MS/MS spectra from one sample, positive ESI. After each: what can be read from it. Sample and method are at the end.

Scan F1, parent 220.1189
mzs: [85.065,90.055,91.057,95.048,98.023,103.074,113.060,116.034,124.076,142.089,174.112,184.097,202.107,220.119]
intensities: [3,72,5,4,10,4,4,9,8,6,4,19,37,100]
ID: Level 2: pantothenic acid | C9H17NO5 | [M+H]+ | CC(C)(CO)C(O)C(=O)NCCC(=O)O. Class: Organooxygen compounds. Elutes at 2.4 min.
Peaks:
85.065 C5H9O+ (loss of C4H9NO4)
90.055 C3H8NO2+ (loss of C6H10O3)
98.023 C4H4NO2+ (loss of C5H14O3)
113.060 C6H9O2+ (loss of C3H9NO3)
116.034 C4H6NO3+ (*C(=O)NCCC(=O)O)
124.076 C7H10NO+ (loss of C2H8O4)
184.097 C9H14NO3+ (loss of 2 H2O)
202.107 C9H16NO4+ (loss of H2O)
220.119 C9H18NO5+ (precursor)

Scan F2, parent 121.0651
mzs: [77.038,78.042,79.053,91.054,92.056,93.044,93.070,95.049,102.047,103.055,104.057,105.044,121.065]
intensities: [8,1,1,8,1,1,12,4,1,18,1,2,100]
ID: Ion formula C8H9O+; adduct and structure open. Elutes at 0.5 min.
Peaks:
77.038 C6H5+ (loss of C2H4O)
91.054 C7H7+ (loss of CH2O)
93.070 C7H9+ (loss of CO)
95.049 C6H7O+ (loss of C2H2)
103.055 C8H7+ (loss of H2O)
121.065 C8H9O+ (precursor)

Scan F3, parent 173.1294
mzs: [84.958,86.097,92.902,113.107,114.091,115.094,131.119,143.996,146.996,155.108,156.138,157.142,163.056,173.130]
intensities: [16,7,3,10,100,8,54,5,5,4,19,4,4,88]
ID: C8H17N2O2+; most likely C8H16N2O2 as [M+H]+. No structure assigned. Class: Carboxylic acids and derivatives. Elutes at 1.4 min.
Structure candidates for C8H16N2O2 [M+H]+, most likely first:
N-(4-acetamidobutyl)acetamide, CC(=O)NCCCCNC(C)=O (0.27)
something else (0.73)
Peaks:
86.097 C5H12N+ (loss of C3H5NO2)
113.107 C6H13N2+ (loss of C2H4O2)
114.091 C6H12NO+ (loss of C2H5NO)
131.119 C6H15N2O+ (loss of C2H2O)
173.130 C8H17N2O2+ (precursor)

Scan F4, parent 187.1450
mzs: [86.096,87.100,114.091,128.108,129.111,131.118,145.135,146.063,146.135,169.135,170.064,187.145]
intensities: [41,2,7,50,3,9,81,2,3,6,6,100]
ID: Putatively N-(5-acetamidopentyl)acetamide (C9H18N2O2, [M+H]+): CC(=O)NCCCCCNC(C)=O. (Organic acids and derivatives > Carboxylic acids and derivatives). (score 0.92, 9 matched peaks). Elutes at 2.6 min.
Peaks:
86.096 C5H12N+ (loss of C4H7NO2)
114.091 C6H12NO+ (*CCCCNC(C)=O)
128.108 C7H14NO+ (*CCCCCNC(C)=O)
131.118 C6H15N2O+ (loss of C3H4O)
145.135 C7H17N2O+ (loss of C2H2O)
169.135 C9H17N2O+ (loss of H2O)
187.145 C9H19N2O2+ (precursor)

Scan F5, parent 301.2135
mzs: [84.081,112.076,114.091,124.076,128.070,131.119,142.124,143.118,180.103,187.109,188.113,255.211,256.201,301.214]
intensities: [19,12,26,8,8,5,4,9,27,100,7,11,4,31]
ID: Ion formula C15H29N2O4+; adduct and structure open. Class: Carboxylic acids and derivatives. Elutes at 2.8 min.
Peaks:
84.081 C5H10N+
112.076 C6H10NO+ (loss of C9H19NO3)
114.091 C6H12NO+ (loss of C9H17NO3)
124.076 C7H10NO+ (loss of C8H19NO3)
128.070 C6H10NO2+ (loss of C9H19NO2)
131.119 C6H15N2O+ (loss of C9H14O3)
143.118 C7H15N2O+ (loss of C8H14O3)
187.109 C8H15N2O3+ (loss of C7H14O)
301.214 C15H29N2O4+ (precursor)

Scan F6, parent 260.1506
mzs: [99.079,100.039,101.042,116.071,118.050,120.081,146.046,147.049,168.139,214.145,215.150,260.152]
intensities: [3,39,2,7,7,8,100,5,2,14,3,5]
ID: C12H22NO5+; most likely C12H21NO5 as [M+H]+. No structure assigned. Class: Carboxylic acids and derivatives. Elutes at 2.7 min.
Structure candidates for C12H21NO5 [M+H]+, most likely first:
CCCCCC(=O)CC(NC(C)C(=O)O)C(=O)O (in silico) (0.20)
something else (0.80)
Peaks:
100.039 C4H6NO2+ (loss of C8H16O3)
116.071 C5H10NO2+ (loss of C7H12O3)
118.050 C4H8NO3+ (loss of C8H14O2)
120.081 C8H10N+ (loss of C4H12O5)
146.046 C5H8NO4+ (loss of C7H14O)
214.145 C11H20NO3+ (loss of CH2O2)
260.152 C12H22NO5+ (precursor)

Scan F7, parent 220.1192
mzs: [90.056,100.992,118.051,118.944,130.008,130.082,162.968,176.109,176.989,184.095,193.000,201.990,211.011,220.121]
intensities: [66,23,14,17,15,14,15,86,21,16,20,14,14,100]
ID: Not annotated. Elutes at 2.1 min.

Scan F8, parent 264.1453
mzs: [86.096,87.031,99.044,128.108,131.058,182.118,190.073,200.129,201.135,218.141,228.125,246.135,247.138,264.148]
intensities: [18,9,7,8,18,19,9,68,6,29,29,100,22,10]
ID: C11H22NO6+; most likely C11H21NO6 as [M+H]+. No structure assigned. Class: Carboxylic acids and derivatives. Elutes at 0.6 min.
Structure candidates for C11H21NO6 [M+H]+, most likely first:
CC(C)CC(NCC(=O)C(O)C(O)CO)C(=O)O (0.19)
CC(C)CC(NCC1(O)OCC(O)C1O)C(=O)O (in silico) (0.11)
CCC(C)C(NCC(=O)C(O)C(O)CO)C(=O)O (0.04)
something else (0.66)
Peaks:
86.096 C5H12N+ (loss of C6H10O6)
99.044 C5H7O2+ (loss of C6H15NO4)
128.108 C7H14NO+ (loss of C4H8O5)
182.118 C10H16NO2+ (loss of CH6O4)
200.129 C10H18NO3+ (loss of CH2O2 + H2O)
246.135 C11H20NO5+ (loss of H2O)

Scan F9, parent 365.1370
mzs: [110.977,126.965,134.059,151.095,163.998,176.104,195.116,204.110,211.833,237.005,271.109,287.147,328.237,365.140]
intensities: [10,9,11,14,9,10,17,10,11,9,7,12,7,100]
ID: No annotation. Elutes at 1.8 min.

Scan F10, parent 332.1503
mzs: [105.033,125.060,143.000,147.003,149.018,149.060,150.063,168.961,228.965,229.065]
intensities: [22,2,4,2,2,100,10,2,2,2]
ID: Ion formula C18H22NO5+; adduct and structure open. Another ion of the same compound would help confirm this. Elutes at 1.9 min.
Peaks:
105.033 C7H5O+
149.060 C9H9O2+ (loss of C9H13NO3)

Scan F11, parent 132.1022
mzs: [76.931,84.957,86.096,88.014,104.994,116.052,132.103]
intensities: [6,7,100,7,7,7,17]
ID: C6H14NO2+; most likely C6H13NO2 as [M+H]+. No structure assigned. Class: Carboxylic acids and derivatives. Elutes at 2.0 min.
Structure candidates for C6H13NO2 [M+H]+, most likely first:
Isoleucine, CCC(C)C(N)C(=O)O (0.18)
Leucine, CC(C)CC(N)C(=O)O (0.05)
something else (0.77)
Peaks:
86.096 C5H12N+ (loss of CH2O2)
132.103 C6H14NO2+ (precursor)

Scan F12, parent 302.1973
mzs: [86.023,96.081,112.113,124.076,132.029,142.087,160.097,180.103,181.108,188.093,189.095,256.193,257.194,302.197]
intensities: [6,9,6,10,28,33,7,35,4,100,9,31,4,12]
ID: C15H28NO5+; most likely C15H27NO5 as [M+H]+. No structure assigned. Class: Carboxylic acids and derivatives. Elutes at 2.9 min.
Peaks:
86.023 C3H4NO2+
96.081 C6H10N+
112.113 C7H14N+ (loss of C8H14O5)
124.076 C7H10NO+ (loss of C8H18O4)
132.029 C4H6NO4+ (loss of C11H22O)
142.087 C7H12NO2+ (loss of C8H16O3)
160.097 C7H14NO3+ (loss of C8H14O2)
188.093 C8H14NO4+ (loss of C7H14O)
302.197 C15H28NO5+ (precursor)

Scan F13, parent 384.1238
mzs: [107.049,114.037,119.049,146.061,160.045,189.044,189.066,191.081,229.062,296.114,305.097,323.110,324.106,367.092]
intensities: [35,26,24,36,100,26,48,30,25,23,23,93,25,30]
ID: No annotation. Elutes at 1.3 min.

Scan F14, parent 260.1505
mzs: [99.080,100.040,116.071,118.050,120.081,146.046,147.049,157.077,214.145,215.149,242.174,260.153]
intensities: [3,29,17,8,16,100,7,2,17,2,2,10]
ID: C12H22NO5+; most likely C12H21NO5 as [M+H]+. No structure assigned. Class: Carboxylic acids and derivatives. Elutes at 2.7 min.
Structure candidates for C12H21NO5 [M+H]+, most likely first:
CCCCCC(=O)CC(NC(C)C(=O)O)C(=O)O (in silico) (0.20)
something else (0.80)
Peaks:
100.040 C4H6NO2+ (loss of C8H16O3)
116.071 C5H10NO2+ (loss of C7H12O3)
118.050 C4H8NO3+ (loss of C8H14O2)
120.081 C8H10N+ (loss of C4H12O5)
146.046 C5H8NO4+ (loss of C7H14O)
260.153 C12H22NO5+ (precursor)

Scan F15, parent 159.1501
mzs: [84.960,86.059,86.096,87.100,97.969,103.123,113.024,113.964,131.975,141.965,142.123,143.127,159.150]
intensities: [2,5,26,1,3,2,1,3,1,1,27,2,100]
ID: C8H18N2O, seen as [M+H]+; assigned to C3:0 Cadaverine, CCC(=O)NCCCCCN. Class: Carboxylic acids and derivatives. Elutes at 0.6 min.
Structure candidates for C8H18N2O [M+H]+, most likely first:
C3:0 Cadaverine, CCC(=O)NCCCCCN (0.96)
something else (0.04)
Peaks:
86.096 C5H12N+ (*CCCCCN)
103.123 C5H15N2+ (*NCCCCCN)
142.123 C8H16NO+ (loss of NH3)
159.150 C8H19N2O+ (precursor)

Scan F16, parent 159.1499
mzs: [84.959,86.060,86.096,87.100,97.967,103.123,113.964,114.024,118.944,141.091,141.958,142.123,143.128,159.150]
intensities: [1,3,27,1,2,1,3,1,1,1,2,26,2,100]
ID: C8H18N2O, seen as [M+H]+; assigned to C3:0 Cadaverine, CCC(=O)NCCCCCN. Class: Carboxylic acids and derivatives. Elutes at 0.6 min.
Structure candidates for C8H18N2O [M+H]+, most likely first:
C3:0 Cadaverine, CCC(=O)NCCCCCN (0.95)
something else (0.05)
Peaks:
86.060 C4H8NO+ (*CNC(=O)CC)
86.096 C5H12N+ (*CCCCCN)
103.123 C5H15N2+ (*NCCCCCN)
142.123 C8H16NO+ (loss of NH3)
159.150 C8H19N2O+ (precursor)

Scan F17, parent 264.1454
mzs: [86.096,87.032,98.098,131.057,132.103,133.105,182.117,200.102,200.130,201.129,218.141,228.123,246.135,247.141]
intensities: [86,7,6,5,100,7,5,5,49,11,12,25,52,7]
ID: C11H22NO6+; most likely C11H21NO6 as [M+H]+. No structure assigned. Class: Carboxylic acids and derivatives. Elutes at 0.6 min.
Structure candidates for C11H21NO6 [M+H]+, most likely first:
CC(C)CC(NCC(=O)C(O)C(O)CO)C(=O)O (0.08)
CC(C)CC(NC1OC(CO)C(O)C1O)C(=O)O (in silico) (0.03)
CC(C)CC(NC(=O)CC(O)C(O)CO)C(=O)O (in silico) (0.03)
something else (0.86)
Peaks:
86.096 C5H12N+ (loss of C6H10O6)
98.098 C6H12N+ (loss of C5H10O6)
132.103 C6H14NO2+ (loss of C5H8O4)
182.117 C10H16NO2+ (loss of CH6O4)
200.130 C10H18NO3+ (loss of CH2O2 + H2O)
228.123 C11H18NO4+ (loss of 2 H2O)
246.135 C11H20NO5+ (loss of H2O)

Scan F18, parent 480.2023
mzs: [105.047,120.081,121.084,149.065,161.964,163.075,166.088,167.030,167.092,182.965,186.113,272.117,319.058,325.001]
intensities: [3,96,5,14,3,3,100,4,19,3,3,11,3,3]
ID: No confident match or formula. Elutes at 1.1 min.

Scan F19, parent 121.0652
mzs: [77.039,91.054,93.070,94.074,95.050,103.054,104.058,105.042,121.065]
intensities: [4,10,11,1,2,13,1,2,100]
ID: Ion formula C8H9O+; adduct and structure open. Elutes at 0.5 min.
Peaks:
77.039 C6H5+ (loss of C2H4O)
91.054 C7H7+ (loss of CH2O)
93.070 C7H9+ (loss of CO)
95.050 C6H7O+ (loss of C2H2)
103.054 C8H7+ (loss of H2O)
121.065 C8H9O+ (precursor)

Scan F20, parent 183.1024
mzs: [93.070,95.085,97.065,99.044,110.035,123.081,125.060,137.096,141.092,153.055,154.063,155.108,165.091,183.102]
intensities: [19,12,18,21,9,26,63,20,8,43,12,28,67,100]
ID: C10H15O3+; most likely C10H14O3 as [M+H]+. No structure assigned. Elutes at 2.7 min.
Peaks:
93.070 C7H9+ (loss of C3H6O3)
95.085 C7H11+ (loss of C3H4O3)
97.065 C6H9O+ (loss of C4H6O2)
99.044 C5H7O2+ (loss of C5H8O)
123.081 C8H11O+ (loss of C2H4O2)
125.060 C7H9O2+ (loss of C3H6O)
137.096 C9H13O+ (loss of CH2O2)
141.092 C8H13O2+ (loss of C2H2O)
153.055 C8H9O3+ (loss of C2H6)
154.063 C8H10O3+•
155.108 C9H15O2+ (loss of CO)
165.091 C10H13O2+ (loss of H2O)
183.102 C10H15O3+ (precursor)

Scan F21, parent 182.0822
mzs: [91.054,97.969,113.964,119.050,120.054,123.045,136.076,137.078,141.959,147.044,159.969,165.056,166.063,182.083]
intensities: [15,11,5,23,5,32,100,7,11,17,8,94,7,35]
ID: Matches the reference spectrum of Tyrosine. Formula C9H11NO3, ion [M+H]+, structure NC(Cc1ccc(O)cc1)C(=O)O. Belongs to Carboxylic acids and derivatives. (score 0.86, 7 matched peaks). Elutes at 0.6 min.
Peaks:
91.054 C7H7+ (loss of C2H5NO3)
119.050 C8H7O+ (loss of CH5NO2)
123.045 C7H7O2+ (loss of C2H5NO)
136.076 C8H10NO+ (loss of CH2O2)
147.044 C9H7O2+ (loss of H2O + NH3)
165.056 C9H9O3+ (loss of NH3)
182.083 C9H12NO3+ (precursor)

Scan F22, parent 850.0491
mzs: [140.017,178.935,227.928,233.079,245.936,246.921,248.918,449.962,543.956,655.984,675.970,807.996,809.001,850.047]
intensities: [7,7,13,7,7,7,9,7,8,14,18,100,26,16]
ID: Unassigned. Elutes at 1.7 min.

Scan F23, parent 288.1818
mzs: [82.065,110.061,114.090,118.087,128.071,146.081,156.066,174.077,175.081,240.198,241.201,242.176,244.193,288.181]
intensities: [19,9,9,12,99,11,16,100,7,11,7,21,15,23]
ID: C14H26NO5+; most likely C14H25NO5 as [M+H]+. No structure assigned. Class: Carboxylic acids and derivatives. Elutes at 2.9 min.
Peaks:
82.065 C5H8N+
110.061 C6H8NO+ (loss of C8H18O4)
118.087 C5H12NO2+ (loss of C9H14O3)
128.071 C6H10NO2+ (loss of C8H16O3)
146.081 C6H12NO3+ (loss of C8H14O2)
156.066 C7H10NO3+ (loss of C7H16O2)
174.077 C7H12NO4+ (loss of C7H14O)
242.176 C13H24NO3+ (loss of CH2O2)
288.181 C14H26NO5+ (precursor)

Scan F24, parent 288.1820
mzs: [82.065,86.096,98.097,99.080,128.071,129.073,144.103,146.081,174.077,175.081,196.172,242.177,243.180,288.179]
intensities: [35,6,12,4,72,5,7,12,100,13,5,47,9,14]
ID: C14H26NO5+; most likely C14H25NO5 as [M+H]+. No structure assigned. Class: Carboxylic acids and derivatives. Elutes at 3.0 min.
Peaks:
82.065 C5H8N+
86.096 C5H12N+
98.097 C6H12N+ (loss of C8H14O5)
99.080 C6H11O+ (loss of C8H15NO4)
128.071 C6H10NO2+ (loss of C8H16O3)
144.103 C7H14NO2+ (loss of C7H12O3)
146.081 C6H12NO3+ (loss of C8H14O2)
174.077 C7H12NO4+ (loss of C7H14O)
242.177 C13H24NO3+ (loss of CH2O2)
288.179 C14H26NO5+ (precursor)

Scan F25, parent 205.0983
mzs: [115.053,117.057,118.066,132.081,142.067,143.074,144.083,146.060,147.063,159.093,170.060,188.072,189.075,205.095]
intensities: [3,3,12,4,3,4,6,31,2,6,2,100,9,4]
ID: C11H12N2O2, seen as [M+H]+. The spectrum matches Tryptophan, [nH]1cc(CC(N)C(=O)O)c2ccccc12 (MSI level 2). Alternative with the same formula: O=C(O)CNCc1c[nH]c2ccccc12. (Organoheterocyclic compounds / Indoles and derivatives). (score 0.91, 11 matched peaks). Elutes at 2.5 min.
Peaks:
118.066 C8H8N+ (loss of C3H5NO2)
132.081 C9H10N+ (loss of C2H3NO2)
146.060 C9H8NO+ (loss of C2H5NO)
159.093 C10H11N2+ (loss of CH2O2)
170.060 C11H8NO+ (loss of H2O + NH3)

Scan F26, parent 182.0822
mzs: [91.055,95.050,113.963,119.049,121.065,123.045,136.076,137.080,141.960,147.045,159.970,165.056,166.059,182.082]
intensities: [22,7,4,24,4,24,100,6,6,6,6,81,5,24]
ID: Ion formula C9H12NO3+; adduct and structure open. Class: Carboxylic acids and derivatives. Elutes at 0.5 min.
Peaks:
91.055 C7H7+ (loss of C2H5NO3)
95.050 C6H7O+ (loss of C3H5NO2)
119.049 C8H7O+ (loss of CH5NO2)
123.045 C7H7O2+ (loss of C2H5NO)
136.076 C8H10NO+ (loss of CH2O2)
147.045 C9H7O2+ (loss of H2O + NH3)
182.082 C9H12NO3+ (precursor)

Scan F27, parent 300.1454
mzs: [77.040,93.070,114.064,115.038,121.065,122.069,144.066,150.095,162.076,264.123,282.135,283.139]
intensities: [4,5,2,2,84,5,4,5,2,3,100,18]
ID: C14H22NO6+; most likely C14H21NO6 as [M+H]+. No structure assigned. Elutes at 0.6 min.
Structure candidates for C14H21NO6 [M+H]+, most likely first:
Oc1ccc(CCNCC2(O)OCC(O)C(O)C2O)cc1 (in silico) (0.06)
OCC1OC(O)(CNCCc2ccc(O)cc2)C(O)C1O (in silico) (0.05)
something else (0.89)
Peaks:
93.070 C7H9+
121.065 C8H9O+ (loss of C6H13NO5)
144.066 C6H10NO3+ (loss of C8H12O3)
282.135 C14H20NO5+ (loss of H2O)

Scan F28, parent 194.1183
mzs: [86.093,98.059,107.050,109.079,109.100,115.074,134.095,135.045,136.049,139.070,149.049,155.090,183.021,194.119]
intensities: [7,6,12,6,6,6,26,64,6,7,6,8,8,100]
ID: Ion formula C11H16NO2+; adduct and structure open. Elutes at 2.5 min.
Peaks:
98.059 C5H8NO+ (loss of C6H8O)
107.050 C7H7O+ (loss of C4H9NO)
135.045 C8H7O2+ (loss of C3H9N)
194.119 C11H16NO2+ (precursor)

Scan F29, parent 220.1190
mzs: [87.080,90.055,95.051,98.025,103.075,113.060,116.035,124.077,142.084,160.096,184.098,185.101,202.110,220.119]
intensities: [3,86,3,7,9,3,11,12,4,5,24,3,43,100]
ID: [M+H]+ of pantothenic acid (C9H17NO5); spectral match. CC(C)(CO)C(O)C(=O)NCCC(=O)O. Compound class: Organooxygen compounds. Elutes at 2.4 min.
Peaks:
87.080 C5H11O+ (loss of C4H7NO4)
90.055 C3H8NO2+ (loss of C6H10O3)
103.075 C5H11O2+ (*C(O)C(C)(C)CO)
113.060 C6H9O2+ (loss of C3H9NO3)
116.035 C4H6NO3+ (*C(=O)NCCC(=O)O)
124.077 C7H10NO+ (loss of C2H8O4)
184.098 C9H14NO3+ (loss of 2 H2O)
220.119 C9H18NO5+ (precursor)

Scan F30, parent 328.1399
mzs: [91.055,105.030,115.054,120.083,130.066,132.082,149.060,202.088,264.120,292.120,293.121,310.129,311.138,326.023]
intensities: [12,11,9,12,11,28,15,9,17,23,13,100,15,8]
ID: Ion formula C15H22NO7+; adduct and structure open. Elutes at 1.5 min.
Peaks:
91.055 C7H7+
115.054 C9H7+
130.066 C9H8N+ (loss of C6H14O7)
132.082 C9H10N+ (loss of C6H12O7)
149.060 C9H9O2+ (loss of C6H13NO5)
292.120 C15H18NO5+ (loss of 2 H2O)
310.129 C15H20NO6+ (loss of H2O)
311.138 C15H21NO6+•

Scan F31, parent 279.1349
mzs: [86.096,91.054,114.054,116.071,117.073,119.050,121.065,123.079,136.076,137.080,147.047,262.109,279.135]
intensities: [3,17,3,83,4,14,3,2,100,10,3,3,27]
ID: Level 2: tyrosyl-proline | C14H18N2O4 | [M+H]+ | NC(Cc1ccc(O)cc1)C(=O)N1CCCC1C(=O)O. Compound class: Organic acids and derivatives / Carboxylic acids and derivatives. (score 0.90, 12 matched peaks). Elutes at 2.5 min.
Peaks:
86.096 C5H12N+ (loss of C9H7NO4)
91.054 C7H7+ benzyl/tropylium
116.071 C5H10NO2+ (*N1CCCC1C(=O)O)
119.050 C8H7O+ (loss of C6H12N2O3)
121.065 C8H9O+ (loss of C6H10N2O3)
136.076 C8H10NO+ tyrosine immonium
262.109 C14H16NO4+ (loss of NH3)
279.135 C14H19N2O4+ (precursor)

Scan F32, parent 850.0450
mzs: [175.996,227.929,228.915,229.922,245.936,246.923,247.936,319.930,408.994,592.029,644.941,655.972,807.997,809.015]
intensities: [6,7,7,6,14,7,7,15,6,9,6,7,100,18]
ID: Unassigned. Elutes at 1.7 min.

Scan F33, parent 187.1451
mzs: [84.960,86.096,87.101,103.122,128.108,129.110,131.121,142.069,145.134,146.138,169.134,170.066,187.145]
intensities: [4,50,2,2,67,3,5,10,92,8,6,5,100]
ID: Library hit: N-(5-acetamidopentyl)acetamide; C9H18N2O2; [M+H]+; CC(=O)NCCCCCNC(C)=O. Compound class: Carboxylic acids and derivatives. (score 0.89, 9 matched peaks). Elutes at 2.6 min.
Peaks:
86.096 C5H12N+ (loss of C4H7NO2)
103.122 C5H15N2+ (loss of C4H4O2)
128.108 C7H14NO+ (*CCCCCNC(C)=O)
145.134 C7H17N2O+ (loss of C2H2O)
169.134 C9H17N2O+ (loss of H2O)
187.145 C9H19N2O2+ (precursor)

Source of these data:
Sample origin: Homo sapiens
Acquired on: maXis
Preparation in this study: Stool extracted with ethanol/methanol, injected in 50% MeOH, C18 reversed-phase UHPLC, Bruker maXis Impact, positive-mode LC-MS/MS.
Material: stool
Clinical group: rotavirus vaccine responder
Recent antibiotic use: <1 week
Extract: ethanol extraction
Study: CMI - UVA Fecal Metabolomics 10.11.2018
MassIVE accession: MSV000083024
